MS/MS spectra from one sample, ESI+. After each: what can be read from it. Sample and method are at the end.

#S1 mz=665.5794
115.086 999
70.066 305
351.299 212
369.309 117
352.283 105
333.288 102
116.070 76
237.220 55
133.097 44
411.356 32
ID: Ion C40H77N2O5+, likely [M+H]+ of C40H76N2O5; structure open. Class: Carboxylic acids and derivatives. Confidence 0.97. RT 24.6 min.
Ranked candidates for C40H76N2O5 [M+H]+: 0.47 CCCCCCCCCCCCCC(CC(=O)NC(CCCN)C(=O)O)OC(=O)CCCCCCCCCC1CC1CCCCCC; 0.12 CCCCCCCCCC=CCCCCCCCC(=O)OC(CCCCCCCC)CCCCCCC(=O)NC(CCCN)C(=O)O; 0.03 CCCCCCC=CCCCCCCCC(=O)OC(CCCCCCCCCC)CCCCCCCC(=O)NC(CCCN)C(=O)O; 0.38 not listed
Fragment ions: 369.309 = C21H41N2O3+; 352.283 = C21H38NO3+; 351.299 = C21H39N2O2+; 333.288 = C21H37N2O+; 237.220 = C16H29O+; 133.097 = C5H13N2O2+; 116.070 = C5H10NO2+; 115.086 = C5H11N2O+; 70.066 = C4H8N+

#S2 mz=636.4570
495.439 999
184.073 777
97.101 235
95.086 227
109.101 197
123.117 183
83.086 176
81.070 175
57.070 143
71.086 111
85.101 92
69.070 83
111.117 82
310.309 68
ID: The ion is C33H67NO8P+. Confidence 1.00. RT 24.3 min.
Fragment ions: 495.439 = C31H59O4+; 310.309 = C20H40NO+; 184.073 = C5H15NO4P+; 123.117 = C9H15+; 111.117 = C8H15+; 109.101 = C8H13+; 97.101 = C7H13+; 95.086 = C7H11+; 85.101 = C6H13+; 83.086 = C6H11+; 81.070 = C6H9+; 71.086 = C5H11+; 69.070 = C5H9+; 57.070 = C4H9+

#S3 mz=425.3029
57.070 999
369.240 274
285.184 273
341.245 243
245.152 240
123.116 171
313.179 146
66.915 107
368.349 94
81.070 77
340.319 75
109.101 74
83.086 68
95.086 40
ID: The ion is C28H41O3+. Confidence 0.93. RT 24.2 min.
Fragment ions: 369.240 = C24H33O3+ (C4H8 lost); 341.245 = C23H33O2+ (C5H8O lost); 313.179 = C20H25O3+; 285.184 = C19H25O2+; 245.152 = C16H21O2+; 123.116 = C9H15+; 109.101 = C8H13+; 83.086 = C6H11+; 81.070 = C6H9+; 57.070 = C4H9+

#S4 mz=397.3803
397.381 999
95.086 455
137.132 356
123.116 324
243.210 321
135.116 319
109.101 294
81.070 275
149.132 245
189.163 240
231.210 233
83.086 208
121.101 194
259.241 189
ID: The ion is C29H49+. Confidence 0.99. RT 24.5 min.
Fragment ions: 397.381 = C29H49+ precursor; 259.241 = C19H31+; 243.210 = C18H27+; 231.210 = C17H27+; 189.163 = C14H21+; 149.132 = C11H17+; 137.132 = C10H17+; 135.116 = C10H15+; 123.116 = C9H15+; 121.101 = C9H13+; 109.101 = C8H13+; 95.086 = C7H11+; 83.086 = C6H11+; 81.070 = C6H9+

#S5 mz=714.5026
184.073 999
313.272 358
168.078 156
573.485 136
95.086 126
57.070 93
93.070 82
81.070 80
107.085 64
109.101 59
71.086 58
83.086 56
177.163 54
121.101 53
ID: The ion is C39H73NO8P+. Confidence 0.99. RT 24.5 min.
Fragment ions: 573.485 = C37H65O4+; 313.272 = C19H37O3+; 184.073 = C5H15NO4P+; 177.163 = C13H21+; 168.078 = C5H15NO3P+; 121.101 = C9H13+; 109.101 = C8H13+; 107.085 = C8H11+; 95.086 = C7H11+; 93.070 = C7H9+; 83.086 = C6H11+; 81.070 = C6H9+; 71.086 = C5H11+; 57.070 = C4H9+

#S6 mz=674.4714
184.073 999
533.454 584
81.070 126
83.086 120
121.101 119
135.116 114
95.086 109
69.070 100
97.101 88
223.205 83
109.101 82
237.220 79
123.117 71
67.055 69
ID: The ion is C36H69NO8P+. Confidence 0.98. RT 24.3 min.
Fragment ions: 533.454 = C34H61O4+; 237.220 = C16H29O+; 223.205 = C15H27O+; 184.073 = C5H15NO4P+; 135.116 = C10H15+; 123.117 = C9H15+; 121.101 = C9H13+; 109.101 = C8H13+; 97.101 = C7H13+; 95.086 = C7H11+; 83.086 = C6H11+; 81.070 = C6H9+; 69.070 = C5H9+; 67.055 = C5H7+

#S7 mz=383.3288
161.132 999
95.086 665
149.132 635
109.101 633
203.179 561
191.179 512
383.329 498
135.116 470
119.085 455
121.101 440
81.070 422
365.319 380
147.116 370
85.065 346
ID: The ion is C27H43O+. Confidence 1.00. RT 24.4 min.
Fragment ions: 383.329 = C27H43O+ precursor; 365.319 = C27H41+ (H2O lost); 203.179 = C15H23+; 191.179 = C14H23+; 161.132 = C12H17+; 149.132 = C11H17+; 147.116 = C11H15+; 135.116 = C10H15+; 121.101 = C9H13+; 119.085 = C9H11+; 109.101 = C8H13+; 95.086 = C7H11+; 85.065 = C5H9O+; 81.070 = C6H9+

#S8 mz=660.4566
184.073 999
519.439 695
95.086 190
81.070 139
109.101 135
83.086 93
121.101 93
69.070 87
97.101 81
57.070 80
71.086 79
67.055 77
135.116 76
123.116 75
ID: The ion is C35H67NO8P+. Confidence 1.00. RT 24.2 min.
Fragment ions: 519.439 = C33H59O4+; 184.073 = C5H15NO4P+; 135.116 = C10H15+; 123.116 = C9H15+; 121.101 = C9H13+; 109.101 = C8H13+; 97.101 = C7H13+; 95.086 = C7H11+; 83.086 = C6H11+; 81.070 = C6H9+; 71.086 = C5H11+; 69.070 = C5H9+; 67.055 = C5H7+; 57.070 = C4H9+

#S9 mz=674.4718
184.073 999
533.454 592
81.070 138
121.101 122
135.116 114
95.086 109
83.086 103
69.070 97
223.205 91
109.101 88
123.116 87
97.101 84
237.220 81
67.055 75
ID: The ion is C36H69NO8P+. Confidence 0.98. RT 24.5 min.
Fragment ions: 533.454 = C34H61O4+; 237.220 = C16H29O+; 223.205 = C15H27O+; 184.073 = C5H15NO4P+; 135.116 = C10H15+; 123.116 = C9H15+; 121.101 = C9H13+; 109.101 = C8H13+; 97.101 = C7H13+; 95.086 = C7H11+; 83.086 = C6H11+; 81.070 = C6H9+; 69.070 = C5H9+; 67.055 = C5H7+

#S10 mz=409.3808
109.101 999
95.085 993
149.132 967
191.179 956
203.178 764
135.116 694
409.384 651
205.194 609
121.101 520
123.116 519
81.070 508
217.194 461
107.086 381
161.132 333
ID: The ion is C30H49+. Confidence 1.00. RT 24.2 min.
Fragment ions: 409.384 = C30H49+ precursor; 217.194 = C16H25+; 205.194 = C15H25+; 203.178 = C15H23+; 191.179 = C14H23+; 161.132 = C12H17+; 149.132 = C11H17+; 135.116 = C10H15+; 123.116 = C9H15+; 121.101 = C9H13+; 109.101 = C8H13+; 107.086 = C8H11+; 95.085 = C7H11+; 81.070 = C6H9+

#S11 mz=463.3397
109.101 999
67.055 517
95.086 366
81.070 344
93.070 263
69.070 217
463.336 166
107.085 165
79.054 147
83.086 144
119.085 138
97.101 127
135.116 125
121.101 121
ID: The ion is C28H47O5+. Confidence 0.93. RT 24.3 min.
Fragment ions: 463.336 = C28H47O5+ precursor; 135.116 = C10H15+; 121.101 = C9H13+; 119.085 = C9H11+; 109.101 = C8H13+; 107.085 = C8H11+; 97.101 = C7H13+; 95.086 = C7H11+; 93.070 = C7H9+; 83.086 = C6H11+; 81.070 = C6H9+; 79.054 = C6H7+; 69.070 = C5H9+; 67.055 = C5H7+

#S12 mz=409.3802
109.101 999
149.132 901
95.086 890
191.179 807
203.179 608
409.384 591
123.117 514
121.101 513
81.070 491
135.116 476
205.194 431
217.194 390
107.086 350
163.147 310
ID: The ion is C30H49+. Confidence 1.00. RT 24.4 min.
Fragment ions: 409.384 = C30H49+ precursor; 217.194 = C16H25+; 205.194 = C15H25+; 203.179 = C15H23+; 191.179 = C14H23+; 163.147 = C12H19+; 149.132 = C11H17+; 135.116 = C10H15+; 123.117 = C9H15+; 121.101 = C9H13+; 109.101 = C8H13+; 107.086 = C8H11+; 95.086 = C7H11+; 81.070 = C6H9+

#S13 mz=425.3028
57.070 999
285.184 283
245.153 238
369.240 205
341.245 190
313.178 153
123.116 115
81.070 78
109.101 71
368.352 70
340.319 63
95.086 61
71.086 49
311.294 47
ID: The ion is C28H41O3+. Confidence 0.93. RT 24.4 min.
Fragment ions: 369.240 = C24H33O3+ (C4H8 lost); 341.245 = C23H33O2+ (C5H8O lost); 313.178 = C20H25O3+; 285.184 = C19H25O2+; 245.153 = C16H21O2+; 123.116 = C9H15+; 109.101 = C8H13+; 95.086 = C7H11+; 81.070 = C6H9+; 71.086 = C5H11+; 57.070 = C4H9+

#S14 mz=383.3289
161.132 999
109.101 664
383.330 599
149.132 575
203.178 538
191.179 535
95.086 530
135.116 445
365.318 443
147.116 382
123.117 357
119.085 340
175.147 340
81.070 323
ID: The ion is C27H43O+. Confidence 1.00. RT 24.2 min.
Fragment ions: 383.330 = C27H43O+ precursor; 365.318 = C27H41+ (H2O lost); 203.178 = C15H23+; 191.179 = C14H23+; 175.147 = C13H19+; 161.132 = C12H17+; 149.132 = C11H17+; 147.116 = C11H15+; 135.116 = C10H15+; 123.117 = C9H15+; 119.085 = C9H11+; 109.101 = C8H13+; 95.086 = C7H11+; 81.070 = C6H9+

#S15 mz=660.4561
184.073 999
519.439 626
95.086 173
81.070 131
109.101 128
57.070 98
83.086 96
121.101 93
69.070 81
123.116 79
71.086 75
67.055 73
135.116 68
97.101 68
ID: The ion is C35H67NO8P+. Confidence 1.00. RT 24.4 min.
Fragment ions: 519.439 = C33H59O4+; 184.073 = C5H15NO4P+; 135.116 = C10H15+; 123.116 = C9H15+; 121.101 = C9H13+; 109.101 = C8H13+; 97.101 = C7H13+; 95.086 = C7H11+; 83.086 = C6H11+; 81.070 = C6H9+; 71.086 = C5H11+; 69.070 = C5H9+; 67.055 = C5H7+; 57.070 = C4H9+

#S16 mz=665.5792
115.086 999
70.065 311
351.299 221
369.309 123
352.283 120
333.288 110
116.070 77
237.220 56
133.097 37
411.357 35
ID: Ion C40H77N2O5+, likely [M+H]+ of C40H76N2O5; structure open. Confidence 0.97. RT 24.4 min.
Ranked candidates for C40H76N2O5 [M+H]+: 0.47 CCCCCCCCCCCCCC(CC(=O)NC(CCCN)C(=O)O)OC(=O)CCCCCCCCCC1CC1CCCCCC; 0.12 CCCCCCCCCC=CCCCCCCCC(=O)OC(CCCCCCCC)CCCCCCC(=O)NC(CCCN)C(=O)O; 0.03 CCCCCCC=CCCCCCCCC(=O)OC(CCCCCCCCCC)CCCCCCCC(=O)NC(CCCN)C(=O)O; 0.38 not listed
Fragment ions: 369.309 = C21H41N2O3+; 352.283 = C21H38NO3+; 351.299 = C21H39N2O2+; 333.288 = C21H37N2O+; 237.220 = C16H29O+; 116.070 = C5H10NO2+; 115.086 = C5H11N2O+; 70.065 = C4H8N+

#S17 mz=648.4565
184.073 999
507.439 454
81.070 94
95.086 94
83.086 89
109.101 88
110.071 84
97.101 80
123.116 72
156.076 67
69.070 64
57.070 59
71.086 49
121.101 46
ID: The ion is C34H67NO8P+. Confidence 1.00. RT 24.5 min.
Fragment ions: 507.439 = C32H59O4+; 184.073 = C5H15NO4P+; 123.116 = C9H15+; 121.101 = C9H13+; 109.101 = C8H13+; 97.101 = C7H13+; 95.086 = C7H11+; 83.086 = C6H11+; 81.070 = C6H9+; 71.086 = C5H11+; 69.070 = C5H9+; 57.070 = C4H9+

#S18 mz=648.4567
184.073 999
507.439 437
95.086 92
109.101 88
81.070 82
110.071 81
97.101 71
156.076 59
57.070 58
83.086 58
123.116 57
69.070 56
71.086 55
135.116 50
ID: The ion is C34H67NO8P+. Class: Glycerophospholipids. Confidence 1.00. RT 24.3 min.
Fragment ions: 507.439 = C32H59O4+; 184.073 = C5H15NO4P+; 135.116 = C10H15+; 123.116 = C9H15+; 109.101 = C8H13+; 97.101 = C7H13+; 95.086 = C7H11+; 83.086 = C6H11+; 81.070 = C6H9+; 71.086 = C5H11+; 69.070 = C5H9+; 57.070 = C4H9+

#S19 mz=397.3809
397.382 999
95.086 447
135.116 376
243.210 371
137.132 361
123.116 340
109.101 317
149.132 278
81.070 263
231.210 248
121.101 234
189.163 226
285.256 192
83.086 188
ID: The ion is C29H49+. Confidence 0.99. RT 24.3 min.
Fragment ions: 397.382 = C29H49+ precursor; 285.256 = C21H33+; 243.210 = C18H27+; 231.210 = C17H27+; 189.163 = C14H21+; 149.132 = C11H17+; 137.132 = C10H17+; 135.116 = C10H15+; 123.116 = C9H15+; 121.101 = C9H13+; 109.101 = C8H13+; 95.086 = C7H11+; 83.086 = C6H11+; 81.070 = C6H9+

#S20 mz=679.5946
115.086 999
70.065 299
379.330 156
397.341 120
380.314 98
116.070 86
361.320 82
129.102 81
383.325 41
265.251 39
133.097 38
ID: Ion C41H79N2O5+, likely [M+H]+ of C41H78N2O5; structure open. Class: Carboxylic acids and derivatives. Confidence 0.99. RT 24.4 min.
Ranked candidates for C41H78N2O5 [M+H]+: 0.13 CCCCCCCCC=CCCCCCCCC(=O)OC(CCCCCCCCCCCCCCC)CC(=O)NC(CCCN)C(=O)O (in silico); 0.06 CCCCCCCCC=CCCCCCCCC(=O)OC(CCCCCCCCC)CCCCCCCC(=O)NC(CCCN)C(=O)O; 0.03 CCCCCCCCC=CCCCCCCCC(=O)OC(CCCCCC)CCCCCCCCCCC(=O)NC(CCCN)C(=O)O (in silico); 0.78 not listed
Fragment ions: 397.341 = C23H45N2O3+; 383.325 = C22H43N2O3+; 380.314 = C23H42NO3+; 379.330 = C23H43N2O2+; 361.320 = C23H41N2O+; 129.102 = C6H13N2O+; 116.070 = C5H10NO2+; 115.086 = C5H11N2O+; 70.065 = C4H8N+

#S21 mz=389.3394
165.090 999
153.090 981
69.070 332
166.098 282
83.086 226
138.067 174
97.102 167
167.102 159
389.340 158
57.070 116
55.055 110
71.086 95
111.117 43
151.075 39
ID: Tentative composition C26H45O2+. Confidence 0.76. RT 24.5 min.
Fragment ions: 389.340 = C26H45O2+ precursor; 166.098 = C10H14O2+•; 165.090 = C10H13O2+; 153.090 = C9H13O2+; 138.067 = C8H10O2+•; 111.117 = C8H15+; 97.102 = C7H13+; 83.086 = C6H11+; 71.086 = C5H11+; 69.070 = C5H9+; 57.070 = C4H9+; 55.055 = C4H7+

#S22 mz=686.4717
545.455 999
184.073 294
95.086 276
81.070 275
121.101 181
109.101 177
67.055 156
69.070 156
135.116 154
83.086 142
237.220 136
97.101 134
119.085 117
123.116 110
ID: The ion is C37H69NO8P+. Confidence 0.97. RT 24.4 min.
Fragment ions: 545.455 = C35H61O4+; 237.220 = C16H29O+; 184.073 = C5H15NO4P+; 135.116 = C10H15+; 123.116 = C9H15+; 121.101 = C9H13+; 119.085 = C9H11+; 109.101 = C8H13+; 97.101 = C7H13+; 95.086 = C7H11+; 83.086 = C6H11+; 81.070 = C6H9+; 69.070 = C5H9+; 67.055 = C5H7+

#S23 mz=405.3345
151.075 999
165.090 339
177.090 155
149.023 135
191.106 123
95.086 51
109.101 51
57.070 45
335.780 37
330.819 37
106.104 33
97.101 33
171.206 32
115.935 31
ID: Tentative composition C26H45O3+. Confidence 0.88. RT 24.2 min.
Fragment ions: 191.106 = C12H15O2+; 177.090 = C11H13O2+; 165.090 = C10H13O2+; 151.075 = C9H11O2+; 109.101 = C8H13+; 95.086 = C7H11+; 57.070 = C4H9+

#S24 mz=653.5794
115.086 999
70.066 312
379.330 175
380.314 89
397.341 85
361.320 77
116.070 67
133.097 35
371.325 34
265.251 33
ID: Ion C39H77N2O5+, likely [M+H]+ of C39H76N2O5; structure open. Confidence 1.00. RT 24.5 min.
Ranked candidates for C39H76N2O5 [M+H]+: 0.45 CCCCCCCCCCCCCCCC(=O)OC(CCCCCCCCCCCCCCC)CC(=O)NC(CCCN)C(=O)O; 0.55 not listed
Fragment ions: 397.341 = C23H45N2O3+; 380.314 = C23H42NO3+; 379.330 = C23H43N2O2+; 116.070 = C5H10NO2+; 115.086 = C5H11N2O+; 70.066 = C4H8N+

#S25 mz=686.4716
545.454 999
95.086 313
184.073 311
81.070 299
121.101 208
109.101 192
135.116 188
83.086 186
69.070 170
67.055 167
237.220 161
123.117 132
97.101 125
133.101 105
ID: The ion is C37H69NO8P+. Class: Glycerophospholipids. Confidence 0.97. RT 24.5 min.
Fragment ions: 545.454 = C35H61O4+; 237.220 = C16H29O+; 184.073 = C5H15NO4P+; 135.116 = C10H15+; 133.101 = C10H13+; 123.117 = C9H15+; 121.101 = C9H13+; 109.101 = C8H13+; 97.101 = C7H13+; 95.086 = C7H11+; 83.086 = C6H11+; 81.070 = C6H9+; 69.070 = C5H9+; 67.055 = C5H7+

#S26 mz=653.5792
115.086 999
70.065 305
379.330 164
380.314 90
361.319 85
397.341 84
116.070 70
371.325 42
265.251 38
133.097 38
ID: Ion C39H77N2O5+, likely [M+H]+ of C39H76N2O5; structure open. Class: Carboxylic acids and derivatives. Confidence 1.00. RT 24.3 min.
Ranked candidates for C39H76N2O5 [M+H]+: 0.45 CCCCCCCCCCCCCCCC(=O)OC(CCCCCCCCCCCCCCC)CC(=O)NC(CCCN)C(=O)O; 0.55 not listed
Fragment ions: 397.341 = C23H45N2O3+; 380.314 = C23H42NO3+; 379.330 = C23H43N2O2+; 371.325 = C21H43N2O3+; 116.070 = C5H10NO2+; 115.086 = C5H11N2O+; 70.065 = C4H8N+

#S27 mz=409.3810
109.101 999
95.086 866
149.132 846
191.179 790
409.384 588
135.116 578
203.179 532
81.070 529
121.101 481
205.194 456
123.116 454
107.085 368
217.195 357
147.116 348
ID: The ion is C30H49+. Confidence 1.00. RT 24.6 min.
Fragment ions: 409.384 = C30H49+ precursor; 217.195 = C16H25+; 205.194 = C15H25+; 203.179 = C15H23+; 191.179 = C14H23+; 149.132 = C11H17+; 147.116 = C11H15+; 135.116 = C10H15+; 123.116 = C9H15+; 121.101 = C9H13+; 109.101 = C8H13+; 107.085 = C8H11+; 95.086 = C7H11+; 81.070 = C6H9+

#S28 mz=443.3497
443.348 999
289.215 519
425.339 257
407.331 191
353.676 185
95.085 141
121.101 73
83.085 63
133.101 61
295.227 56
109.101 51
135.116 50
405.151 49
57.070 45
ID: The ion is C29H47O3+. Confidence 1.00. RT 24.4 min.
Fragment ions: 443.348 = C29H47O3+ precursor; 425.339 = C29H45O2+ (H2O lost); 407.331 = C29H43O+ (2 H2O lost); 295.227 = C18H31O3+; 289.215 = C19H29O2+; 135.116 = C10H15+; 133.101 = C10H13+; 121.101 = C9H13+; 109.101 = C8H13+; 95.085 = C7H11+; 83.085 = C6H11+; 57.070 = C4H9+

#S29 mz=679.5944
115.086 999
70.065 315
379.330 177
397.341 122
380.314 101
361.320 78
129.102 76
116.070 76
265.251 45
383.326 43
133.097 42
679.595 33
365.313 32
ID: Ion C41H79N2O5+, likely [M+H]+ of C41H78N2O5; structure open. Confidence 0.99. RT 24.5 min.
Ranked candidates for C41H78N2O5 [M+H]+: 0.13 CCCCCCCCC=CCCCCCCCC(=O)OC(CCCCCCCCCCCCCCC)CC(=O)NC(CCCN)C(=O)O (in silico); 0.06 CCCCCCCCC=CCCCCCCCC(=O)OC(CCCCCCCCC)CCCCCCCC(=O)NC(CCCN)C(=O)O; 0.03 CCCCCCCCC=CCCCCCCCC(=O)OC(CCCCCC)CCCCCCCCCCC(=O)NC(CCCN)C(=O)O (in silico); 0.78 not listed
Fragment ions: 679.595 = C41H79N2O5+ precursor; 397.341 = C23H45N2O3+; 383.326 = C22H43N2O3+; 380.314 = C23H42NO3+; 379.330 = C23H43N2O2+; 361.320 = C23H41N2O+; 265.251 = C18H33O+; 133.097 = C5H13N2O2+; 129.102 = C6H13N2O+; 116.070 = C5H10NO2+; 115.086 = C5H11N2O+; 70.065 = C4H8N+

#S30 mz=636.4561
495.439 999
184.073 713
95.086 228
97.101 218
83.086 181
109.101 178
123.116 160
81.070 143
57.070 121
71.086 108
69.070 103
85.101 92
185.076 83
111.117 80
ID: The ion is C33H67NO8P+. Confidence 1.00. RT 24.5 min.
Fragment ions: 495.439 = C31H59O4+; 184.073 = C5H15NO4P+; 123.116 = C9H15+; 111.117 = C8H15+; 109.101 = C8H13+; 97.101 = C7H13+; 95.086 = C7H11+; 85.101 = C6H13+; 83.086 = C6H11+; 81.070 = C6H9+; 71.086 = C5H11+; 69.070 = C5H9+; 57.070 = C4H9+

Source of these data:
Source: Olleya marilimosa
Acquired on: Q Exactive Plus
Preparation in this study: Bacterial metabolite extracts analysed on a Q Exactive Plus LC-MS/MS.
Setting: Wadden Sea isolate
Material: bacterial metabolite extract
Study: microbeMASST submission MPI Bremen
